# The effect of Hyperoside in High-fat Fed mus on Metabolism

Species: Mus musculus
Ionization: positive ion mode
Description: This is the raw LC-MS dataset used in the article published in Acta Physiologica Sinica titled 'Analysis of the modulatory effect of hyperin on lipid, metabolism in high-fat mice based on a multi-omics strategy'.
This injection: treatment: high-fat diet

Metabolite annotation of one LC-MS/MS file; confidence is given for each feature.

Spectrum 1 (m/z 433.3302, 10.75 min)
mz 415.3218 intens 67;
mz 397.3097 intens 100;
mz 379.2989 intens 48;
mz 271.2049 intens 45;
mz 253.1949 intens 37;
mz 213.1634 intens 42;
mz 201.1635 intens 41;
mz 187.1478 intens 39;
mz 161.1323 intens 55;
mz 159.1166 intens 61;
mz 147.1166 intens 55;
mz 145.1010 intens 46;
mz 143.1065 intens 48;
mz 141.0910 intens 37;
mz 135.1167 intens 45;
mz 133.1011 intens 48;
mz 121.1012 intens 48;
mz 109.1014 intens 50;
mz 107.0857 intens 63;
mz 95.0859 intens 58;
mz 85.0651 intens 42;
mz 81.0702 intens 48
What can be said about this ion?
Composition C27H45O4+; not identified further. Likely class: Steroids and steroid derivatives. (p = 0.99).
Peak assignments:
- 397.3097 = C27H41O2+ (2 H2O lost)
- 379.2989 = C27H39O+ (3 H2O lost)
- 271.2049 = C19H27O+ (C8H18O3 lost)
- 213.1634 = C16H21+
- 201.1635 = C15H21+
- 187.1478 = C14H19+
- 161.1323 = C12H17+
- 159.1166 = C12H15+
- 147.1166 = C11H15+
- 145.1010 = C11H13+
- 143.1065 = C8H15O2+
- 141.0910 = C8H13O2+
- 135.1167 = C10H15+
- 133.1011 = C10H13+
- 121.1012 = C9H13+
- 109.1014 = C8H13+
- 107.0857 = C8H11+
- 95.0859 = C7H11+
- 85.0651 = C5H9O+
- 81.0702 = C6H9+

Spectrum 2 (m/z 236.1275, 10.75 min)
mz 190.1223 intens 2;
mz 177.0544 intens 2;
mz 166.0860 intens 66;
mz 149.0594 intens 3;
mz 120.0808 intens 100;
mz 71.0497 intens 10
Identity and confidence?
[M+H]+ of Phe-C4:0 (C13H17NO3); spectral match. CCCC(=O)NC(Cc1ccccc1)C(=O)O.
Peak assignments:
- 190.1223 = C12H16NO+ (CH2O2 lost)
- 166.0860 = C9H12NO2+ (*NC(Cc1ccccc1)C(=O)O)
- 149.0594 = C9H9O2+ (*C(Cc1ccccc1)C(=O)O)
- 120.0808 = C8H10N+ phenylalanine immonium
- 71.0497 = C4H7O+ (*C(=O)CCC)

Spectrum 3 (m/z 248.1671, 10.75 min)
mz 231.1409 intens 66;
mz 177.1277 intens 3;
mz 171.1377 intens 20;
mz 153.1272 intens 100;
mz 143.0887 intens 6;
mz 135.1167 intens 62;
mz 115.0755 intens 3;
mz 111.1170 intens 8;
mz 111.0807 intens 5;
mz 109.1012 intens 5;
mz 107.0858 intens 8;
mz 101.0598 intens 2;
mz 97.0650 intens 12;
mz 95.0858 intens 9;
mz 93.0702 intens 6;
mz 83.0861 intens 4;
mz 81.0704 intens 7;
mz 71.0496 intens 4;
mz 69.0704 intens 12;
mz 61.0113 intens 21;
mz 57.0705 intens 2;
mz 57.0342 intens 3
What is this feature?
Composition C12H26NO2S+; not identified further. (p = 0.98).
Peak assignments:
- 231.1409 = C12H23O2S+ (NH3 lost)
- 171.1377 = C10H19O2+ (C2H7NS lost)
- 153.1272 = C10H17O+ (C2H9NOS lost)
- 143.0887 = C8H15S+ (C4H11NO2 lost)
- 135.1167 = C10H15+ (C2H11NO2S lost)
- 111.1170 = C8H15+ (C4H11NO2S lost)
- 111.0807 = C7H11O+ (C5H15NOS lost)
- 109.1012 = C8H13+ (C4H13NO2S lost)
- 107.0858 = C8H11+ (C4H15NO2S lost)
- 97.0650 = C6H9O+ (C6H17NOS lost)
- 95.0858 = C7H11+ (C5H15NO2S lost)
- 93.0702 = C7H9+ (C5H17NO2S lost)
- 83.0861 = C6H11+ (C6H15NO2S lost)
- 81.0704 = C6H9+ (C6H17NO2S lost)
- 71.0496 = C4H7O+ (C8H19NOS lost)
- 69.0704 = C5H9+ (C7H17NO2S lost)
- 61.0113 = C2H5S+ (C10H21NO2 lost)

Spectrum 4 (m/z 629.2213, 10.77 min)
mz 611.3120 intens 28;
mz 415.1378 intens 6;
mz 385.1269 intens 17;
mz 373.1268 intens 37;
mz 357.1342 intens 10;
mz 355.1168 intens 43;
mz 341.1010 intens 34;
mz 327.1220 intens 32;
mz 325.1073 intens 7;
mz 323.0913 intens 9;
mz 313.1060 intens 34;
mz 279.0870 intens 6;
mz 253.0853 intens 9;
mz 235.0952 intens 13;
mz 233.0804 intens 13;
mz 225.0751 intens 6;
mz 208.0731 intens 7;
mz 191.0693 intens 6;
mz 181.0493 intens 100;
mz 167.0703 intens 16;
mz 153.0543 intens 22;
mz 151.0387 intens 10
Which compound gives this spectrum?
Composition C32H37O13+; not identified further. (p = 0.99).
Peak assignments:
- 415.1378 = C22H23O8+
- 385.1269 = C21H21O7+
- 373.1268 = C20H21O7+
- 355.1168 = C20H19O6+
- 341.1010 = C19H17O6+
- 327.1220 = C19H19O5+
- 325.1073 = C19H17O5+
- 323.0913 = C19H15O5+
- 313.1060 = C18H17O5+
- 279.0870 = C14H15O6+
- 253.0853 = C16H13O3+
- 233.0804 = C13H13O4+
- 225.0751 = C11H13O5+
- 191.0693 = C11H11O3+
- 181.0493 = C9H9O4+
- 167.0703 = C9H11O3+
- 153.0543 = C8H9O3+
- 151.0387 = C8H7O3+

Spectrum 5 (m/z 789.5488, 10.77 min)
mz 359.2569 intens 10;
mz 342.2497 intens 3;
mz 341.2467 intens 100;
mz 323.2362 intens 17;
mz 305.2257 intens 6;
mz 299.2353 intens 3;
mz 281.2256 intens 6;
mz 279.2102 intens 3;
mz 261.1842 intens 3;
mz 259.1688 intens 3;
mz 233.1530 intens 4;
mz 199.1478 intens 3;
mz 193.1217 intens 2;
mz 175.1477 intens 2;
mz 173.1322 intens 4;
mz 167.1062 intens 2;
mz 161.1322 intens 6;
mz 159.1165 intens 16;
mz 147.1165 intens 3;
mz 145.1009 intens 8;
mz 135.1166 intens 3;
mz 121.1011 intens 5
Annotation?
Composition C46H77O10+; not identified further. (p = 0.96).
Peak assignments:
- 359.2569 = C23H35O3+
- 341.2467 = C23H33O2+
- 323.2362 = C23H31O+
- 305.2257 = C23H29+
- 281.2256 = C21H29+
- 173.1322 = C13H17+
- 161.1322 = C12H17+
- 159.1165 = C12H15+
- 145.1009 = C11H13+
- 121.1011 = C9H13+
Possible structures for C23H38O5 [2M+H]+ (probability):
- Norcholic acid, CC(CC(=O)O)C1CCC2C3C(O)CC4CC(O)CCC4(C)C3CC(O)C12C: 0.30
- Noravicholic acid, CC(CC(=O)O)C1C(O)CC2C3C(O)CC4CC(O)CCC4(C)C3CCC21C: 0.16
- other: 0.54

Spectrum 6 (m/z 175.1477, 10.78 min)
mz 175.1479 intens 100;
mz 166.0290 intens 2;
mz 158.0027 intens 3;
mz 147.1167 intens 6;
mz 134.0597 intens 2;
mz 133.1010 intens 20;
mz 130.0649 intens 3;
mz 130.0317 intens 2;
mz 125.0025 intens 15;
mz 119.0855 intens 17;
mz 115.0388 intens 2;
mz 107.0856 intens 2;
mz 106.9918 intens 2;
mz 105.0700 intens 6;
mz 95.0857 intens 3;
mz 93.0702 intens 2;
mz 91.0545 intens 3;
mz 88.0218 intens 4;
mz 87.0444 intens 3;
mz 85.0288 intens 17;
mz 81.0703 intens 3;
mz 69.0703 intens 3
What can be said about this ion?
Composition C13H19+; not identified further. (p = 1.00).
Peak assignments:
- 175.1479 = C13H19+ (precursor)
- 147.1167 = C11H15+ (C2H4 lost)
- 133.1010 = C10H13+ (C3H6 lost)
- 119.0855 = C9H11+ (C4H8 lost)
- 107.0856 = C8H11+ (C5H8 lost)
- 105.0700 = C8H9+ (C5H10 lost)
- 95.0857 = C7H11+ (C6H8 lost)
- 93.0702 = C7H9+ (C6H10 lost)
- 91.0545 = C7H7+ (C6H12 lost)
- 81.0703 = C6H9+ (C7H10 lost)
- 69.0703 = C5H9+ (C8H10 lost)
Possible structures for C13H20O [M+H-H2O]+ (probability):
- 2,5,5-trimethyl-1,3,6,7-tetrahydronaphthalen-2-ol, CC1(O)CC=C2C(=CCCC2(C)C)C1: 0.08
- 1,4,4,7a-tetramethyl-2,4,5,7a-tetrahydro-1H-inden-2-ol, CC1C(O)C=C2C(C)(C)CC=CC21C: 0.04
- other: 0.88

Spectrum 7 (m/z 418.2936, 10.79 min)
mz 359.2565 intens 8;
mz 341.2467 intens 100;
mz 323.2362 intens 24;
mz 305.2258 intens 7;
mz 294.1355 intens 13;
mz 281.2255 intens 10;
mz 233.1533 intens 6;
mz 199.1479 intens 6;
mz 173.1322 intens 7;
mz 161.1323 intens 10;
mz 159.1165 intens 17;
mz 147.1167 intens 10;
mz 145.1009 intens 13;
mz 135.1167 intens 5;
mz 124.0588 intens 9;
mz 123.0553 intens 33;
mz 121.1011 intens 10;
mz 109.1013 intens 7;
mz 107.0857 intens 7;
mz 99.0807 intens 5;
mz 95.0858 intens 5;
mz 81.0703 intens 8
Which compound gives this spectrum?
Composition C25H40NO4+; not identified further. Likely class: Steroids and steroid derivatives. (p = 0.94).
Peak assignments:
- 341.2467 = C23H33O2+ (C2H7NO2 lost)
- 323.2362 = C23H31O+ (C2H9NO3 lost)
- 305.2258 = C23H29+ (C2H11NO4 lost)
- 281.2255 = C21H29+ (C4H11NO4 lost)
- 233.1533 = C15H21O2+ (C10H19NO2 lost)
- 199.1479 = C15H19+
- 173.1322 = C13H17+
- 161.1323 = C12H17+
- 159.1165 = C12H15+
- 147.1167 = C11H15+
- 145.1009 = C11H13+
- 135.1167 = C10H15+
- 121.1011 = C9H13+
- 109.1013 = C8H13+
- 107.0857 = C8H11+
- 99.0807 = C6H11O+
- 95.0858 = C7H11+
- 81.0703 = C6H9+

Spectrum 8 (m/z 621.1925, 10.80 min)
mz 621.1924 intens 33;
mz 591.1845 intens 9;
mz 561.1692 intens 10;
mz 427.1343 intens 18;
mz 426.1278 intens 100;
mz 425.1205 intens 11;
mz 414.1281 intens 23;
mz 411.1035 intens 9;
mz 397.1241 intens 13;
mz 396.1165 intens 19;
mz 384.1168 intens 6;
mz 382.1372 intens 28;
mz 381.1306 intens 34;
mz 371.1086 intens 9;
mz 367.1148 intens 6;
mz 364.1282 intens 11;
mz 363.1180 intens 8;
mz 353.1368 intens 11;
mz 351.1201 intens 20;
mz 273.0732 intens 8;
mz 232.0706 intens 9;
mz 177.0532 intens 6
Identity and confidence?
Ion C31H34NaO12+, likely [M+Na]+ of C31H34O12; structure open. (p = 0.99).
Peak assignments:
- 621.1924 = C31H34NaO12+ (precursor)
- 591.1845 = C30H32NaO11+ (CH2O lost)
- 426.1278 = C21H23NaO8+•
- 425.1205 = C21H22NaO8+ (C10H12O4 lost)
- 414.1281 = C20H23NaO8+•
- 411.1035 = C20H20NaO8+
- 396.1165 = C20H21NaO7+•
- 382.1372 = C20H23NaO6+•
- 381.1306 = C20H22NaO6+
- 367.1148 = C19H20NaO6+
- 364.1282 = C20H21NaO5+•
- 353.1368 = C19H22NaO5+
- 351.1201 = C19H20NaO5+
- 273.0732 = C13H14NaO5+

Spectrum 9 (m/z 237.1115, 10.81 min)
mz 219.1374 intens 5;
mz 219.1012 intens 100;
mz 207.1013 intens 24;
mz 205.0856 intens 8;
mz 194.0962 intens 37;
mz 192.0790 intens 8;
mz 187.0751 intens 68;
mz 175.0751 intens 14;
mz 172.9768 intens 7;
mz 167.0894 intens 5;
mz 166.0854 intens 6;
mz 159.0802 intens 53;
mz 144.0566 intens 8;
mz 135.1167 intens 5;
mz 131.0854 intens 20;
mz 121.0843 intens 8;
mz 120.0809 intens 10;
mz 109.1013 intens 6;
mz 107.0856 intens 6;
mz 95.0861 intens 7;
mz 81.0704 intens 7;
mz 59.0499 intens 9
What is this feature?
Level 4: C13H16O4 | [M+H]+.
Peak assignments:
- 219.1012 = C13H15O3+ (H2O lost)
- 207.1013 = C12H15O3+ (CH2O lost)
- 205.0856 = C12H13O3+ (CH4O lost)
- 187.0751 = C12H11O2+ (CH6O2 lost)
- 175.0751 = C11H11O2+ (C2H6O2 lost)
- 159.0802 = C11H11O+ (C2H6O3 lost)
- 135.1167 = C10H15+ (C3H2O4 lost)
- 131.0854 = C10H11+ (C3H6O4 lost)
- 109.1013 = C8H13+ (C5H4O4 lost)
- 107.0856 = C8H11+ (C5H6O4 lost)
- 95.0861 = C7H11+ (C6H6O4 lost)
- 81.0704 = C6H9+ (C7H8O4 lost)
- 59.0499 = C3H7O+ (C10H10O3 lost)

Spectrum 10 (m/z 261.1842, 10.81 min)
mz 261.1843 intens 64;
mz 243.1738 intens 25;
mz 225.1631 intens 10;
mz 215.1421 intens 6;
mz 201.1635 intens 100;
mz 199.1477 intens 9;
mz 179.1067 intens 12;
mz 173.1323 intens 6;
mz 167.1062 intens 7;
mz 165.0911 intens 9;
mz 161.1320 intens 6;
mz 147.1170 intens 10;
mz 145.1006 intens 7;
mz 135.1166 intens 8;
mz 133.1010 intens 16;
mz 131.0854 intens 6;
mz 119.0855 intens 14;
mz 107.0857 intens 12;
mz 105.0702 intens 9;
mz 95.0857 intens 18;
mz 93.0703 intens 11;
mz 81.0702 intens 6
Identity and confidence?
Composition C17H25O2+; not identified further. (p = 0.99).
Peak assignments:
- 261.1843 = C17H25O2+ (precursor)
- 243.1738 = C17H23O+ (H2O lost)
- 225.1631 = C17H21+ (2 H2O lost)
- 215.1421 = C15H19O+ (C2H6O lost)
- 201.1635 = C15H21+ (C2H4O2 lost)
- 199.1477 = C15H19+ (C2H6O2 lost)
- 179.1067 = C11H15O2+ (C6H10 lost)
- 173.1323 = C13H17+ (C4H8O2 lost)
- 167.1062 = C10H15O2+ (C7H10 lost)
- 165.0911 = C10H13O2+ (C7H12 lost)
- 161.1320 = C12H17+ (C5H8O2 lost)
- 147.1170 = C11H15+ (C6H10O2 lost)
- 145.1006 = C11H13+ (C6H12O2 lost)
- 135.1166 = C10H15+ (C7H10O2 lost)
- 133.1010 = C10H13+ (C7H12O2 lost)
- 131.0854 = C10H11+ (C7H14O2 lost)
- 119.0855 = C9H11+ (C8H14O2 lost)
- 107.0857 = C8H11+ (C9H14O2 lost)
- 105.0702 = C8H9+ (C9H16O2 lost)
- 95.0857 = C7H11+ (C10H14O2 lost)
- 93.0703 = C7H9+ (C10H16O2 lost)
- 81.0702 = C6H9+ (C11H16O2 lost)

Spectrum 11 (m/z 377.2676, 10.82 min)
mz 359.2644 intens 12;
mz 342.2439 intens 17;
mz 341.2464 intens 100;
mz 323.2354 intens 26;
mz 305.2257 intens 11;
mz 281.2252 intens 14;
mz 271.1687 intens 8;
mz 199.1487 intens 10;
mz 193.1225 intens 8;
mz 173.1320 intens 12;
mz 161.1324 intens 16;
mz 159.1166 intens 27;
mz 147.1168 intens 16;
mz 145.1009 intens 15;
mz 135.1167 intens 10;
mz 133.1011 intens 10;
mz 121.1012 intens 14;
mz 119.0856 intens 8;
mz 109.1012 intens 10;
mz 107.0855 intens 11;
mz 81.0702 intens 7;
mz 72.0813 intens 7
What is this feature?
Composition C23H37O4+; not identified further. (p = 1.00).
Peak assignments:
- 341.2464 = C23H33O2+ (2 H2O lost)
- 305.2257 = C23H29+ (H8O4 lost)
- 199.1487 = C15H19+ (C8H18O4 lost)
- 193.1225 = C12H17O2+ (C11H20O2 lost)
- 173.1320 = C13H17+
- 161.1324 = C12H17+
- 159.1166 = C12H15+
- 147.1168 = C11H15+
- 145.1009 = C11H13+
- 135.1167 = C10H15+
- 133.1011 = C10H13+
- 121.1012 = C9H13+
- 119.0856 = C9H11+
- 109.1012 = C8H13+
- 107.0855 = C8H11+
- 81.0702 = C6H9+

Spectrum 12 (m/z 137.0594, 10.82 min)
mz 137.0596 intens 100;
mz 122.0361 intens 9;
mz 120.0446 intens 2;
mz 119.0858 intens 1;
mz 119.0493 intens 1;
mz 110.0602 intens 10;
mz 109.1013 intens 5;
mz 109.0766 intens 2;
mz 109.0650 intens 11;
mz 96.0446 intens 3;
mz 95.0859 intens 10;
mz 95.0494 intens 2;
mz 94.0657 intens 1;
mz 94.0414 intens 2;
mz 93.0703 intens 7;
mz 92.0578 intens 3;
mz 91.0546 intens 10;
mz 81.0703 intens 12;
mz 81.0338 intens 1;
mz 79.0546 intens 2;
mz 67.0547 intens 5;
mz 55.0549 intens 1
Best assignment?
Composition C8H9O2+; not identified further. (p = 1.00).
Peak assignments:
- 137.0596 = C8H9O2+ (precursor)
- 122.0361 = C7H6O2+•
- 119.0493 = C8H7O+ (H2O lost)
- 109.0650 = C7H9O+ (CO lost)
- 95.0494 = C6H7O+ (C2H2O lost)
- 94.0414 = C6H6O+•
- 93.0703 = C7H9+ (CO2 lost)
- 91.0546 = C7H7+ (CH2O2 lost)
- 81.0703 = C6H9+ (C2O2 lost)
- 81.0338 = C5H5O+ (C3H4O lost)
- 79.0546 = C6H7+ (C2H2O2 lost)
- 67.0547 = C5H7+ (C3H2O2 lost)
- 55.0549 = C4H7+ (C4H2O2 lost)

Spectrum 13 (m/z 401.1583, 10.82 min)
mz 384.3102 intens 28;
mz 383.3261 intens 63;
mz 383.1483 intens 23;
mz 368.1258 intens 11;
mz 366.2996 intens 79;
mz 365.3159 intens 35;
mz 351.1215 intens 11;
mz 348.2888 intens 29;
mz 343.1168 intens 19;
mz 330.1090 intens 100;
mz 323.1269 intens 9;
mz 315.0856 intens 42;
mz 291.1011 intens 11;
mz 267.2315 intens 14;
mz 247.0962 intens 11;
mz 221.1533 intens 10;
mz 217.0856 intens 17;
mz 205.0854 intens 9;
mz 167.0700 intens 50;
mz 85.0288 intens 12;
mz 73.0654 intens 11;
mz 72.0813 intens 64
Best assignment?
Composition C22H25O7+; not identified further. (p = 0.96).
Peak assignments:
- 383.1483 = C22H23O6+ (H2O lost)
- 368.1258 = C21H20O6+•
- 351.1215 = C21H19O5+ (CH6O2 lost)
- 343.1168 = C19H19O6+ (C3H6O lost)
- 330.1090 = C18H18O6+•
- 323.1269 = C20H19O4+ (C2H6O3 lost)
- 315.0856 = C17H15O6+ (C5H10O lost)
- 291.1011 = C19H15O3+ (C3H10O4 lost)
- 247.0962 = C14H15O4+ (C8H10O3 lost)
- 221.1533 = C14H21O2+ (C8H4O5 lost)
- 217.0856 = C13H13O3+ (C9H12O4 lost)
- 205.0854 = C12H13O3+ (C10H12O4 lost)
- 167.0700 = C9H11O3+
- 85.0288 = C4H5O2+
- 73.0654 = C4H9O+
Possible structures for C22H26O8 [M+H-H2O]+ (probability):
- syringaresinol, COc1cc(C2OCC3C(c4cc(OC)c(O)c(OC)c4)OCC23)cc(OC)c1O: 0.30
- other: 0.70

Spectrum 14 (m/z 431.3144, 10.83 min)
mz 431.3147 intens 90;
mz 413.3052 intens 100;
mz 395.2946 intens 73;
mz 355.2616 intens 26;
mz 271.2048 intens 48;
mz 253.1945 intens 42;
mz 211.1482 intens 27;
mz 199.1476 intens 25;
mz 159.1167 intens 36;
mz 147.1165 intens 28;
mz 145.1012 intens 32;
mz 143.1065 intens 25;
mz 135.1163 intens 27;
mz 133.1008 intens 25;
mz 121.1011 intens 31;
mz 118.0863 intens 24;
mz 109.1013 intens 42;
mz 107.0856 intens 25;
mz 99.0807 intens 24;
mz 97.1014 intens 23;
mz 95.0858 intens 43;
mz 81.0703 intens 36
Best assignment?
Composition C27H43O4+; not identified further. Likely class: Steroids and steroid derivatives. (p = 0.99).
Peak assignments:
- 431.3147 = C27H43O4+ (precursor)
- 413.3052 = C27H41O3+ (H2O lost)
- 395.2946 = C27H39O2+ (2 H2O lost)
- 271.2048 = C19H27O+ (C8H16O3 lost)
- 253.1945 = C19H25+ (C8H18O4 lost)
- 211.1482 = C16H19+
- 199.1476 = C15H19+
- 159.1167 = C12H15+
- 147.1165 = C11H15+
- 145.1012 = C11H13+
- 143.1065 = C8H15O2+
- 135.1163 = C10H15+
- 133.1008 = C10H13+
- 121.1011 = C9H13+
- 109.1013 = C8H13+
- 107.0856 = C8H11+
- 99.0807 = C6H11O+
- 97.1014 = C7H13+
- 95.0858 = C7H11+
- 81.0703 = C6H9+

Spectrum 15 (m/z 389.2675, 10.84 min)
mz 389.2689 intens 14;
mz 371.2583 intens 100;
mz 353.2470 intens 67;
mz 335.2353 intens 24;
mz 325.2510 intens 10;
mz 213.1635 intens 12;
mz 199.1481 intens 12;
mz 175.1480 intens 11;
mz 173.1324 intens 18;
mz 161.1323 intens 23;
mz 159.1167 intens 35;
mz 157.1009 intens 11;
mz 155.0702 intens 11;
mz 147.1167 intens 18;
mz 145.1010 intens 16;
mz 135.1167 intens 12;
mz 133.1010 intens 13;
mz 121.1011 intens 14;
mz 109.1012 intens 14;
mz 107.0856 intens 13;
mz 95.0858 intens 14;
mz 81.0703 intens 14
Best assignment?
The ion is best explained as C24H37O4+.
Peak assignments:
- 389.2689 = C24H37O4+ (precursor)
- 371.2583 = C24H35O3+ (H2O lost)
- 353.2470 = C24H33O2+ (2 H2O lost)
- 213.1635 = C16H21+ (C8H16O4 lost)
- 199.1481 = C15H19+ (C9H18O4 lost)
- 175.1480 = C13H19+
- 173.1324 = C13H17+
- 161.1323 = C12H17+
- 159.1167 = C12H15+
- 157.1009 = C12H13+
- 155.0702 = C8H11O3+
- 147.1167 = C11H15+
- 145.1010 = C11H13+
- 135.1167 = C10H15+
- 133.1010 = C10H13+
- 121.1011 = C9H13+
- 109.1012 = C8H13+
- 107.0856 = C8H11+
- 95.0858 = C7H11+
- 81.0703 = C6H9+

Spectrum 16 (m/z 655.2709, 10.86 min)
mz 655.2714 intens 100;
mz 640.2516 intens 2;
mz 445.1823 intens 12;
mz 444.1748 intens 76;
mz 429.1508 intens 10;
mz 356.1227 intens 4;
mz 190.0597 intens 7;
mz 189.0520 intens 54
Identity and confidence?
Ion C33H44NaO12+, likely [M+Na]+ of C33H44O12; structure open. (p = 0.99).
Peak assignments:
- 655.2714 = C33H44NaO12+ (precursor)
- 445.1823 = C22H30NaO8+
- 444.1748 = C22H29NaO8+•
- 429.1508 = C21H26NaO8+
- 189.0520 = C9H10NaO3+

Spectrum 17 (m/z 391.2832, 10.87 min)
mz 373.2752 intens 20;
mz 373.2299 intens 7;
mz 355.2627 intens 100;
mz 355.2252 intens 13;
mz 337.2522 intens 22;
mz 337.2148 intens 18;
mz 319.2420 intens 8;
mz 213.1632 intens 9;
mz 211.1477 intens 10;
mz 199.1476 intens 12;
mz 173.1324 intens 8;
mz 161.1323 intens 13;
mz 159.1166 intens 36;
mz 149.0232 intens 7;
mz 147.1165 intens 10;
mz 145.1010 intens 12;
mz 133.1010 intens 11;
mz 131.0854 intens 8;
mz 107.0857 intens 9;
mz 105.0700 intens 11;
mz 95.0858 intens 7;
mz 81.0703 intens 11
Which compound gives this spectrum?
Composition C24H39O4+; not identified further. Likely class: Steroids and steroid derivatives. (p = 1.00).
Peak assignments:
- 355.2627 = C24H35O2+ (2 H2O lost)
- 337.2522 = C24H33O+ (3 H2O lost)
- 319.2420 = C24H31+ (H8O4 lost)
- 213.1632 = C16H21+ (C8H18O4 lost)
- 211.1477 = C16H19+ (C8H20O4 lost)
- 199.1476 = C15H19+ (C9H20O4 lost)
- 173.1324 = C13H17+
- 161.1323 = C12H17+
- 159.1166 = C12H15+
- 149.0232 = C8H5O3+
- 147.1165 = C11H15+
- 145.1010 = C11H13+
- 133.1010 = C10H13+
- 131.0854 = C10H11+
- 107.0857 = C8H11+
- 105.0700 = C8H9+
- 95.0858 = C7H11+
- 81.0703 = C6H9+

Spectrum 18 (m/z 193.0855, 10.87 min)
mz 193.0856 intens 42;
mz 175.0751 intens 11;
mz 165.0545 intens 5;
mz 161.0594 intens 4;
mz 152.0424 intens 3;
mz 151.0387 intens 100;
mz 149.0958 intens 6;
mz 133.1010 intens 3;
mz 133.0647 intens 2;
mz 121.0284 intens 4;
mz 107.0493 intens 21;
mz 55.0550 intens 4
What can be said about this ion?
Composition C11H13O3+; not identified further. (p = 1.00).
Peak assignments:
- 193.0856 = C11H13O3+ (precursor)
- 175.0751 = C11H11O2+ (H2O lost)
- 165.0545 = C9H9O3+ (C2H4 lost)
- 161.0594 = C10H9O2+ (CH4O lost)
- 151.0387 = C8H7O3+ (C3H6 lost)
- 149.0958 = C10H13O+ (CO2 lost)
- 107.0493 = C7H7O+ (C4H6O2 lost)

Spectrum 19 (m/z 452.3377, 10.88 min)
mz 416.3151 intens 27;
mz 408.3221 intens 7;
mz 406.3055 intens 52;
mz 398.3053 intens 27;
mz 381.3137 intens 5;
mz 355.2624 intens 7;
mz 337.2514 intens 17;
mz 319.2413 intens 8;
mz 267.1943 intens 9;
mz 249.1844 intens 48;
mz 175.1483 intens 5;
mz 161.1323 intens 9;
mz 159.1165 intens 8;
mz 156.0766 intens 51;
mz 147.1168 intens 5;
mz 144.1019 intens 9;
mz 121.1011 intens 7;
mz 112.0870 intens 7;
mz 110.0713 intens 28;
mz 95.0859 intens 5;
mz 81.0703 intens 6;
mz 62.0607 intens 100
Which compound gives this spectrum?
Ion C26H46NO5+, likely [M+H]+ of C26H45NO5; structure open. Likely class: Steroids and steroid derivatives. (p = 0.91).
Peak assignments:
- 416.3151 = C26H42NO3+ (2 H2O lost)
- 398.3053 = C26H40NO2+ (3 H2O lost)
- 355.2624 = C24H35O2+ (C2H11NO3 lost)
- 337.2514 = C24H33O+ (C2H13NO4 lost)
- 319.2413 = C24H31+ (C2H15NO5 lost)
- 249.1844 = C16H25O2+
- 175.1483 = C13H19+
- 161.1323 = C12H17+
- 159.1165 = C12H15+
- 147.1168 = C11H15+
- 144.1019 = C7H14NO2+
- 121.1011 = C9H13+
- 95.0859 = C7H11+
- 81.0703 = C6H9+
- 62.0607 = C2H8NO+
Possible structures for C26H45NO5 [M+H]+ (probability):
- CC(CCC(=O)OCCN)C1CCC2C3C(O)C(O)C4CC(O)CCC4(C)C3CCC12C (in silico): 0.15
- CC(CCC(=O)NCCO)C1CCC2C3C(O)C(O)C4CC(O)CCC4(C)C3CCC12C (in silico): 0.06
- other: 0.79

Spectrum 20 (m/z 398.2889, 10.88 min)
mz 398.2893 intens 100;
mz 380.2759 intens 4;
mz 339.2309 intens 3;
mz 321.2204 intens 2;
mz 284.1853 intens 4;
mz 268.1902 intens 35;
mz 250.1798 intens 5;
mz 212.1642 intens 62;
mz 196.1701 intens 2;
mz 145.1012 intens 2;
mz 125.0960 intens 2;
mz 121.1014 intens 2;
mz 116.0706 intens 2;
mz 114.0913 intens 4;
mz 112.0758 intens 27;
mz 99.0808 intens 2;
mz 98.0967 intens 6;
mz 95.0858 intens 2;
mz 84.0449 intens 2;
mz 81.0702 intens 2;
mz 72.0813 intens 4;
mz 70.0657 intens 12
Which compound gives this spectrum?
Ion C22H40NO5+, likely [M+H]+ of C22H39NO5; structure open. (p = 0.72).
Peak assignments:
- 398.2893 = C22H40NO5+ (precursor)
- 284.1853 = C15H26NO4+ (C7H14O lost)
- 268.1902 = C15H26NO3+ (C7H14O2 lost)
- 250.1798 = C15H24NO2+ (C7H16O3 lost)
- 212.1642 = C12H22NO2+ (C10H18O3 lost)
- 114.0913 = C6H12NO+
- 112.0758 = C6H10NO+
- 98.0967 = C6H12N+
- 72.0813 = C4H10N+
- 70.0657 = C4H8N+

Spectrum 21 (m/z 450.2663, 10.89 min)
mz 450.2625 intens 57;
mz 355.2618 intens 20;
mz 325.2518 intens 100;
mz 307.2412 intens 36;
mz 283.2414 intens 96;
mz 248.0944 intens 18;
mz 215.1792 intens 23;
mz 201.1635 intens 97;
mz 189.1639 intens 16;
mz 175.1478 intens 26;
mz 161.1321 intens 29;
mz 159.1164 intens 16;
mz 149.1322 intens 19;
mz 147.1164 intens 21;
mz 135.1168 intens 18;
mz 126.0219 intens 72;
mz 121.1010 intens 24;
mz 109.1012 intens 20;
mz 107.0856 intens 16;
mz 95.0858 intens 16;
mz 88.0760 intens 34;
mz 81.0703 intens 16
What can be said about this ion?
Not annotated.

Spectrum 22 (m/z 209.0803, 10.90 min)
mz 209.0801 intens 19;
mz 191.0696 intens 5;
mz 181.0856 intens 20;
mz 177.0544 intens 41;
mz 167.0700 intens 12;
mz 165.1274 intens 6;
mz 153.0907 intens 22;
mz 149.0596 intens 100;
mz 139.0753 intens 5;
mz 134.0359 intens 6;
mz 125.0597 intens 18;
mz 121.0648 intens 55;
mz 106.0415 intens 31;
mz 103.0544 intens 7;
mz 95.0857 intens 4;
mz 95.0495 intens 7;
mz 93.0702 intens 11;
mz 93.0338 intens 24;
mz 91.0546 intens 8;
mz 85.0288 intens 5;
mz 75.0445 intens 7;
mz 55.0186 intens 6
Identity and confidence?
Composition C11H13O4+; not identified further. (p = 1.00).
Peak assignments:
- 209.0801 = C11H13O4+ (precursor)
- 191.0696 = C11H11O3+ (H2O lost)
- 181.0856 = C10H13O3+ (CO lost)
- 177.0544 = C10H9O3+ (CH4O lost)
- 167.0700 = C9H11O3+ (C2H2O lost)
- 153.0907 = C9H13O2+ (C2O2 lost)
- 149.0596 = C9H9O2+ (C2H4O2 lost)
- 139.0753 = C8H11O2+ (C3H2O2 lost)
- 125.0597 = C7H9O2+ (C4H4O2 lost)
- 121.0648 = C8H9O+ (C3H4O3 lost)
- 106.0415 = C7H6O+•
- 103.0544 = C8H7+ (C3H6O4 lost)
- 95.0857 = C7H11+ (C4H2O4 lost)
- 95.0495 = C6H7O+ (C5H6O3 lost)
- 93.0702 = C7H9+ (C4H4O4 lost)
- 93.0338 = C6H5O+ (C5H8O3 lost)
- 91.0546 = C7H7+ (C4H6O4 lost)
- 85.0288 = C4H5O2+ (C7H8O2 lost)
- 75.0445 = C3H7O2+ (C8H6O2 lost)
- 55.0186 = C3H3O+ (C8H10O3 lost)

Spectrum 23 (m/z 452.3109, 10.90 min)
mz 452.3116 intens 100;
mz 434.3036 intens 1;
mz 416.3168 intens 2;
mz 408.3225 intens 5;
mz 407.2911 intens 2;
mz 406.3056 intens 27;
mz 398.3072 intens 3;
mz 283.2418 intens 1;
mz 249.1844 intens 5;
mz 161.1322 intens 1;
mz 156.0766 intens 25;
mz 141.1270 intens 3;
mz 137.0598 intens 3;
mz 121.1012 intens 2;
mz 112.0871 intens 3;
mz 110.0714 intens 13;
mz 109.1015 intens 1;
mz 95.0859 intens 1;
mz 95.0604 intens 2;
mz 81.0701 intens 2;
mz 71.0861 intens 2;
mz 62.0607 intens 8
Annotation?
Ion C24H42N3O5+, likely [M+H]+ of C24H41N3O5; structure open. (p = 0.83).
Peak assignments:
- 452.3116 = C24H42N3O5+ (precursor)
- 408.3225 = C23H42N3O3+ (CO2 lost)
- 407.2911 = C23H39N2O4+ (CH3NO lost)
- 406.3056 = C23H40N3O3+ (CH2O2 lost)
- 283.2418 = C21H31+ (C3H11N3O5 lost)
- 249.1844 = C16H25O2+
- 161.1322 = C12H17+
- 156.0766 = C6H10N3O2+
- 141.1270 = C9H17O+
- 137.0598 = C8H9O2+
- 121.1012 = C9H13+
- 112.0871 = C5H10N3+
- 110.0714 = C5H8N3+
- 109.1015 = C8H13+
- 95.0859 = C7H11+
- 95.0604 = C5H7N2+
- 81.0701 = C6H9+
- 71.0861 = C5H11+
- 62.0607 = C2H8NO+
Possible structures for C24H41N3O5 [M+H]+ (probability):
- O=C(O)CCCCCCCCCCCCCCCCC(=O)NC(Cc1cnc[nH]1)C(=O)O (in silico): 0.22
- other: 0.78

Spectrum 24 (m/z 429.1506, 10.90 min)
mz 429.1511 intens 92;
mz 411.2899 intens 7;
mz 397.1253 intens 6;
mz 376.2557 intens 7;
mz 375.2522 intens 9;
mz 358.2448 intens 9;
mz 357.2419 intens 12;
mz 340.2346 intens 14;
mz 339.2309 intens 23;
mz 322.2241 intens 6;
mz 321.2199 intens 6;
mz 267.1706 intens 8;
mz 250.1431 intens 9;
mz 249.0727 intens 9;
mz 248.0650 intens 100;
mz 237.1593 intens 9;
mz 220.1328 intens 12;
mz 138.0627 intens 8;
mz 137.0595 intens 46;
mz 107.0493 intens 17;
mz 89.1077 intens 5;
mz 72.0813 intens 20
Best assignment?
Ion C21H26NaO8+, likely [M+Na]+ of C21H26O8; structure open. (p = 0.98).
Peak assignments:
- 429.1511 = C21H26NaO8+ (precursor)
- 397.1253 = C20H22NaO7+ (CH4O lost)
- 249.0727 = C11H14NaO5+ (C10H12O3 lost)
- 248.0650 = C11H13NaO5+•
- 137.0595 = C8H9O2+
- 107.0493 = C7H7O+

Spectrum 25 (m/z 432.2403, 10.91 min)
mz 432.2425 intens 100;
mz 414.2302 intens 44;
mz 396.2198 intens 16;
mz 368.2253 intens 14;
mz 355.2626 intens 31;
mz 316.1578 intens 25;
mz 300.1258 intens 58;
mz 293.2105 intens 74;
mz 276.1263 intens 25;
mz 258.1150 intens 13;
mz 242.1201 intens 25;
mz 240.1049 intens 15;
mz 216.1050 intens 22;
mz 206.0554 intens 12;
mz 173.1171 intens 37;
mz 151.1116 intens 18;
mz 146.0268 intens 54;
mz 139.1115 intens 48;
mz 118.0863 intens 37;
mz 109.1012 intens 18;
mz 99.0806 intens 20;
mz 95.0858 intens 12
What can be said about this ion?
Formula C21H37NO6S ([M+H]+), rings plus double bonds: 4. No structure assigned.
Peak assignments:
- 432.2425 = C21H38NO6S+ (precursor)
- 414.2302 = C21H36NO5S+ (H2O lost)
- 396.2198 = C21H34NO4S+ (2 H2O lost)
- 368.2253 = C20H34NO3S+ (CH2O2 + H2O lost)
- 316.1578 = C15H26NO4S+ (C6H12O2 lost)
- 300.1258 = C14H22NO4S+ (C7H16O2 lost)
- 293.2105 = C18H29O3+ (C3H9NO3S lost)
- 276.1263 = C12H22NO4S+ (C9H16O2 lost)
- 258.1150 = C12H20NO3S+ (C9H18O3 lost)
- 242.1201 = C12H20NO2S+ (C9H18O4 lost)
- 240.1049 = C12H18NO2S+ (C9H20O4 lost)
- 216.1050 = C10H18NO2S+
- 173.1171 = C9H17O3+
- 151.1116 = C10H15O+
- 146.0268 = C5H8NO2S+
- 139.1115 = C9H15O+
- 118.0863 = C5H12NO2+
- 109.1012 = C8H13+
- 99.0806 = C6H11O+
- 95.0858 = C7H11+
